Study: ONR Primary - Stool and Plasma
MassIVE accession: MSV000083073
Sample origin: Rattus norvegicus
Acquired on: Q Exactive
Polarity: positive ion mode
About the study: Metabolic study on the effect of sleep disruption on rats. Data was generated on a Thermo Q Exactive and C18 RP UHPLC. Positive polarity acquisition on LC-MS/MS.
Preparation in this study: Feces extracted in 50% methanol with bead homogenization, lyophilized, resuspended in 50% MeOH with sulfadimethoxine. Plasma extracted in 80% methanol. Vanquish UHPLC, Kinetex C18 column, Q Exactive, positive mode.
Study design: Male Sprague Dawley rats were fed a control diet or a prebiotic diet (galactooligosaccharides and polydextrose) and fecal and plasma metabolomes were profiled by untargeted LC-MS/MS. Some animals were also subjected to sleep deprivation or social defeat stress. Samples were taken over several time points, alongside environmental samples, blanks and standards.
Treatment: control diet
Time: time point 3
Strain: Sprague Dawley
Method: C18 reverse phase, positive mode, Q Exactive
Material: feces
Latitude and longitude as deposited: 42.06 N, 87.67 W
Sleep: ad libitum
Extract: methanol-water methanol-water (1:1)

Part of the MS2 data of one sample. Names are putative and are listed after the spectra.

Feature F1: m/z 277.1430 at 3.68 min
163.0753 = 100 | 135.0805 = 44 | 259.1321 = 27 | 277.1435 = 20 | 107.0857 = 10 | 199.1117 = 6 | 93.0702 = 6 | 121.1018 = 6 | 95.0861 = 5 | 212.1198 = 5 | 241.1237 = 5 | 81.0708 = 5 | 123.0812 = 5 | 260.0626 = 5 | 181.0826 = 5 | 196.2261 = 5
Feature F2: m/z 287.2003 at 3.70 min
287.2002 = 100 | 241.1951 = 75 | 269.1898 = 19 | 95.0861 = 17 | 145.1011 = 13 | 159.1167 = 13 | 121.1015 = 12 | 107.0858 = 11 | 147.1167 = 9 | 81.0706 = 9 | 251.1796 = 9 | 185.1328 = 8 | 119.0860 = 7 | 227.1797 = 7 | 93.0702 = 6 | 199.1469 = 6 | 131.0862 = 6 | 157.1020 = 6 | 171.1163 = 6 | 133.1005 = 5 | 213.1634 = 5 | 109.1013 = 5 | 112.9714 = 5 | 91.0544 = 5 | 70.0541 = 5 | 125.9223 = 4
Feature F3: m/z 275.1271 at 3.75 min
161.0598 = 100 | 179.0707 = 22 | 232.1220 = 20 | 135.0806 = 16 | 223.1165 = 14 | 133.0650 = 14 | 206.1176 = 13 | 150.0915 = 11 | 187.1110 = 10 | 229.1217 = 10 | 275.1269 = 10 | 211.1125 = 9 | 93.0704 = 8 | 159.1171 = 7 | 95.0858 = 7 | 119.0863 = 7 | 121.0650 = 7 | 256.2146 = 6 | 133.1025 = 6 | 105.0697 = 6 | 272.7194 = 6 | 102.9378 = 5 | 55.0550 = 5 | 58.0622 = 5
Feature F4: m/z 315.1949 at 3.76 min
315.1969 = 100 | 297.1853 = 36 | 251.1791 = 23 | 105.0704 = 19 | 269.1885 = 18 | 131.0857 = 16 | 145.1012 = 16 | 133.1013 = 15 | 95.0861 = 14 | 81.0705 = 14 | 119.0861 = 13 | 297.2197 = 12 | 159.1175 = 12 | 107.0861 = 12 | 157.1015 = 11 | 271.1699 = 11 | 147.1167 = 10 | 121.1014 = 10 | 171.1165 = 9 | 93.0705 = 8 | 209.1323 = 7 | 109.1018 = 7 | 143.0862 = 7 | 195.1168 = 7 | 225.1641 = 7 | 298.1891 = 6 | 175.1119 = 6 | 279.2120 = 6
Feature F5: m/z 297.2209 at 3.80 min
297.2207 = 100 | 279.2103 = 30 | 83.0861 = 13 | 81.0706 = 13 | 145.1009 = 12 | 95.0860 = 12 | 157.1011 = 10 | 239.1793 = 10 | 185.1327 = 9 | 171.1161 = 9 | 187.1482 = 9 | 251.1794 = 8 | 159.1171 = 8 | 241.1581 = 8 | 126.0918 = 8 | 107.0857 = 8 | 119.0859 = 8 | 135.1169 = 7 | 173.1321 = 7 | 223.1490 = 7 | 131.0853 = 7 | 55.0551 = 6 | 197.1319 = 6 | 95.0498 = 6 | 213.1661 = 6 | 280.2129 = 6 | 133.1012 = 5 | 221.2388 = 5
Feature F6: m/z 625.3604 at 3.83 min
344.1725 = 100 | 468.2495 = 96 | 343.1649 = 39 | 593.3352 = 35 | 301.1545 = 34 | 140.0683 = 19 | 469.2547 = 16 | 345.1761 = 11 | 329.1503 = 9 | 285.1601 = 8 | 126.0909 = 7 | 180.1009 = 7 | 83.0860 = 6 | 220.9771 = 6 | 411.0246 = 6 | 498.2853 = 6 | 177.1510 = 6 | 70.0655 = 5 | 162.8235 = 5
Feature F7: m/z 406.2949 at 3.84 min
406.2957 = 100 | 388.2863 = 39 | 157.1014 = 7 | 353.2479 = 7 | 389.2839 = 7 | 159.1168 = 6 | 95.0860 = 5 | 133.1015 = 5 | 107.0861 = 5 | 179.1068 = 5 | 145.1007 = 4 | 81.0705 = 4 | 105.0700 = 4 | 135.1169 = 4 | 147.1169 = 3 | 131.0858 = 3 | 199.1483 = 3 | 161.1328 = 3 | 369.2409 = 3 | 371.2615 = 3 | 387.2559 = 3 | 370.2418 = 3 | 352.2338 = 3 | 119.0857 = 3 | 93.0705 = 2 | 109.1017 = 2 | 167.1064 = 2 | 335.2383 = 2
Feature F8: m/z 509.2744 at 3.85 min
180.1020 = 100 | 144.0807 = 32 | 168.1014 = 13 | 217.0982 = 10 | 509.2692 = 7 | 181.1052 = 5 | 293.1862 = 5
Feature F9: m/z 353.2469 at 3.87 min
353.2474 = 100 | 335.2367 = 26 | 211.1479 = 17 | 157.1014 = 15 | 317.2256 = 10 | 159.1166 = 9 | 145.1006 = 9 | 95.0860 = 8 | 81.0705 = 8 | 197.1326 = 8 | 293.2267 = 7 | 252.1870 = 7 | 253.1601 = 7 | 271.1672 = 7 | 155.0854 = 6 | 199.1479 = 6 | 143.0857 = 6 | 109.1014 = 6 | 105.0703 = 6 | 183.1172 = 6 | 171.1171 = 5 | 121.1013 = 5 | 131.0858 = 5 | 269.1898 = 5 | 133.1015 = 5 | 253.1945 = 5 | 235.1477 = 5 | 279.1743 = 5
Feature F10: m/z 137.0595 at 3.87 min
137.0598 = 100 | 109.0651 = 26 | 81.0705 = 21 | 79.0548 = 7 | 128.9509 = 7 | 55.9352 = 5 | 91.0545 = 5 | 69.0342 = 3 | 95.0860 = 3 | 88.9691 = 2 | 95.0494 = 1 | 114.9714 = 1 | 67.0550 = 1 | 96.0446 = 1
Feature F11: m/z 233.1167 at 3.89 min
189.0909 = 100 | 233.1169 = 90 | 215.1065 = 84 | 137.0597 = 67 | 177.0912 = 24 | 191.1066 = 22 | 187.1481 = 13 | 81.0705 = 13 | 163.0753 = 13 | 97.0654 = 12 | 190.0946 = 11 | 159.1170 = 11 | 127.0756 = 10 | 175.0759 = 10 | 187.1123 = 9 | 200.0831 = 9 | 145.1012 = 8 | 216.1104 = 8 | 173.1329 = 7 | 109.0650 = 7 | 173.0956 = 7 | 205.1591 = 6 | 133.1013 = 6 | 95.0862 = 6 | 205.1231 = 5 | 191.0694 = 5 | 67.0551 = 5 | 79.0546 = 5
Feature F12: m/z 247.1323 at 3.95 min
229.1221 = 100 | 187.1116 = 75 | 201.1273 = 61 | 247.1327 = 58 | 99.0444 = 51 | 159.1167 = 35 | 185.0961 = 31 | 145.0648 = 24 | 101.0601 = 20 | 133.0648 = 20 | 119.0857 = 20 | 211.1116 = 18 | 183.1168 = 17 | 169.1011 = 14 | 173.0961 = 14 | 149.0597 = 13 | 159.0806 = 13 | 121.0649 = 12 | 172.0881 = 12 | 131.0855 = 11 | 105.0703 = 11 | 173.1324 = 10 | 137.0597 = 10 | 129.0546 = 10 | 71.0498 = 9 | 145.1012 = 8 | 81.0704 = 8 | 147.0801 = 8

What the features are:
F1 (277.1430): Composition C16H21O4+; not identified further.
Peaks:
m/z 277.1435 C16H21O4+ precursor
m/z 241.1237 C16H17O2+
m/z 199.1117 C14H15O+
m/z 163.0753 C10H11O2+
m/z 135.0805 C9H11O+
m/z 123.0812 C8H11O+
m/z 121.1018 C9H13+
m/z 107.0857 C8H11+
m/z 95.0861 C7H11+
m/z 93.0702 C7H9+
m/z 81.0708 C6H9+
F2 (287.2003): Composition C19H27O2+; not identified further. Estimated probability 1.00.
Peaks:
m/z 287.2002 C19H27O2+ precursor
m/z 269.1898 C19H25O+
m/z 251.1796 C19H23+
m/z 241.1951 C18H25+
m/z 227.1797 C17H23+
m/z 213.1634 C16H21+
m/z 185.1328 C14H17+
m/z 171.1163 C13H15+
m/z 159.1167 C12H15+
m/z 157.1020 C12H13+
m/z 147.1167 C11H15+
m/z 145.1011 C11H13+
m/z 133.1005 C10H13+
m/z 131.0862 C10H11+
m/z 121.1015 C9H13+
m/z 119.0860 C9H11+
m/z 109.1013 C8H13+
m/z 107.0858 C8H11+
m/z 95.0861 C7H11+
m/z 93.0702 C7H9+
m/z 91.0544 C7H7+
m/z 81.0706 C6H9+
F3 (275.1271): Composition C16H19O4+; not identified further. Estimated probability 0.96.
Peaks:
m/z 275.1269 C16H19O4+ precursor
m/z 211.1125 C15H15O+
m/z 179.0707 C10H11O3+
m/z 161.0598 C10H9O2+
m/z 159.1171 C12H15+
m/z 135.0806 C9H11O+
m/z 133.0650 C9H9O+
m/z 121.0650 C8H9O+
m/z 119.0863 C9H11+
m/z 105.0697 C8H9+
m/z 95.0858 C7H11+
m/z 93.0704 C7H9+
m/z 55.0550 C4H7+
F4 (315.1949): Composition C20H27O3+; not identified further. Estimated probability 0.99.
Peaks:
m/z 315.1969 C20H27O3+ precursor
m/z 297.1853 C20H25O2+
m/z 271.1699 C18H23O2+
m/z 251.1791 C19H23+
m/z 225.1641 C17H21+
m/z 209.1323 C16H17+
m/z 195.1168 C15H15+
m/z 175.1119 C12H15O+
m/z 171.1165 C13H15+
m/z 159.1175 C12H15+
m/z 157.1015 C12H13+
m/z 147.1167 C11H15+
m/z 145.1012 C11H13+
m/z 143.0862 C11H11+
m/z 133.1013 C10H13+
m/z 131.0857 C10H11+
m/z 121.1014 C9H13+
m/z 119.0861 C9H11+
m/z 109.1018 C8H13+
m/z 107.0861 C8H11+
m/z 105.0704 C8H9+
m/z 95.0861 C7H11+
m/z 93.0705 C7H9+
m/z 81.0705 C6H9+
F5 (297.2209): Composition C21H29O+; not identified further. Class: Steroids and steroid derivatives.
Peaks:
m/z 297.2207 C21H29O+ precursor
m/z 279.2103 C21H27+
m/z 251.1794 C19H23+
m/z 239.1793 C18H23+
m/z 223.1490 C17H19+
m/z 197.1319 C15H17+
m/z 187.1482 C14H19+
m/z 185.1327 C14H17+
m/z 173.1321 C13H17+
m/z 159.1171 C12H15+
m/z 157.1011 C12H13+
m/z 145.1009 C11H13+
m/z 135.1169 C10H15+
m/z 133.1012 C10H13+
m/z 131.0853 C10H11+
m/z 119.0859 C9H11+
m/z 107.0857 C8H11+
m/z 95.0860 C7H11+
m/z 95.0498 C6H7O+
m/z 83.0861 C6H11+
m/z 81.0706 C6H9+
m/z 55.0551 C4H7+
F6 (625.3604): Ion C34H49N4O7+, likely [M+H]+ of C34H48N4O7; structure open.
Peaks:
m/z 593.3352 C33H45N4O6+
m/z 498.2853 C29H40NO6+
m/z 468.2495 C26H34N3O5+
m/z 344.1725 C19H24N2O4+•
m/z 343.1649 C19H23N2O4+
m/z 329.1503 C18H21N2O4+
m/z 301.1545 C17H21N2O3+
m/z 285.1601 C17H21N2O2+
m/z 126.0909 C7H12NO+
m/z 83.0860 C6H11+
m/z 70.0655 C4H8N+
F7 (406.2949): Composition C24H40NO4+; not identified further. Class: Steroids and steroid derivatives.
Peaks:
m/z 406.2957 C24H40NO4+ precursor
m/z 388.2863 C24H38NO3+
m/z 353.2479 C24H33O2+
m/z 335.2383 C24H31O+
m/z 199.1483 C15H19+
m/z 179.1068 C11H15O2+
m/z 167.1064 C10H15O2+
m/z 161.1328 C12H17+
m/z 159.1168 C12H15+
m/z 157.1014 C12H13+
m/z 147.1169 C11H15+
m/z 145.1007 C11H13+
m/z 135.1169 C10H15+
m/z 133.1015 C10H13+
m/z 131.0858 C10H11+
m/z 119.0857 C9H11+
m/z 109.1017 C8H13+
m/z 107.0861 C8H11+
m/z 105.0700 C8H9+
m/z 95.0860 C7H11+
m/z 93.0705 C7H9+
m/z 81.0705 C6H9+
F8 (509.2744): Unassigned.
F9 (353.2469): Composition C24H33O2+; not identified further. May be an in-source fragment.
Peaks:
m/z 353.2474 C24H33O2+ precursor
m/z 335.2367 C24H31O+
m/z 293.2267 C22H29+
m/z 279.1743 C20H23O+
m/z 269.1898 C19H25O+
m/z 253.1601 C18H21O+
m/z 252.1870 C19H24+•
m/z 235.1477 C18H19+
m/z 211.1479 C16H19+
m/z 199.1479 C15H19+
m/z 197.1326 C15H17+
m/z 183.1172 C14H15+
m/z 171.1171 C13H15+
m/z 159.1166 C12H15+
m/z 157.1014 C12H13+
m/z 155.0854 C12H11+
m/z 145.1006 C11H13+
m/z 143.0857 C11H11+
m/z 133.1015 C10H13+
m/z 131.0858 C10H11+
m/z 121.1013 C9H13+
m/z 109.1014 C8H13+
m/z 105.0703 C8H9+
m/z 95.0860 C7H11+
m/z 81.0705 C6H9+
F10 (137.0595): Composition C8H9O2+; not identified further.
Peaks:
m/z 137.0598 C8H9O2+ precursor
m/z 109.0651 C7H9O+
m/z 95.0494 C6H7O+
m/z 91.0545 C7H7+
m/z 81.0705 C6H9+
m/z 79.0548 C6H7+
m/z 69.0342 C4H5O+
m/z 67.0550 C5H7+
F11 (233.1167): Composition C14H17O3+; not identified further. Estimated probability 1.00.
Peaks:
m/z 233.1169 C14H17O3+ precursor
m/z 215.1065 C14H15O2+
m/z 205.1231 C13H17O2+
m/z 191.1066 C12H15O2+
m/z 189.0909 C12H13O2+
m/z 187.1123 C13H15O+
m/z 177.0912 C11H13O2+
m/z 175.0759 C11H11O2+
m/z 173.0956 C12H13O+
m/z 163.0753 C10H11O2+
m/z 159.1170 C12H15+
m/z 145.1012 C11H13+
m/z 137.0597 C8H9O2+
m/z 133.1013 C10H13+
m/z 127.0756 C7H11O2+
m/z 109.0650 C7H9O+
m/z 97.0654 C6H9O+
m/z 95.0862 C7H11+
m/z 81.0705 C6H9+
m/z 79.0546 C6H7+
m/z 67.0551 C5H7+
F12 (247.1323): Composition C15H19O3+; not identified further.
Peaks:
m/z 247.1327 C15H19O3+ precursor
m/z 229.1221 C15H17O2+
m/z 211.1116 C15H15O+
m/z 201.1273 C14H17O+
m/z 187.1116 C13H15O+
m/z 185.0961 C13H13O+
m/z 183.1168 C14H15+
m/z 173.1324 C13H17+
m/z 173.0961 C12H13O+
m/z 172.0881 C12H12O+•
m/z 169.1011 C13H13+
m/z 159.1167 C12H15+
m/z 159.0806 C11H11O+
m/z 149.0597 C9H9O2+
m/z 147.0801 C10H11O+
m/z 145.1012 C11H13+
m/z 145.0648 C10H9O+
m/z 137.0597 C8H9O2+
m/z 133.0648 C9H9O+
m/z 131.0855 C10H11+
m/z 129.0546 C6H9O3+
m/z 121.0649 C8H9O+
m/z 119.0857 C9H11+
m/z 105.0703 C8H9+
m/z 101.0601 C5H9O2+
m/z 99.0444 C5H7O2+
m/z 81.0704 C6H9+
m/z 71.0498 C4H7O+
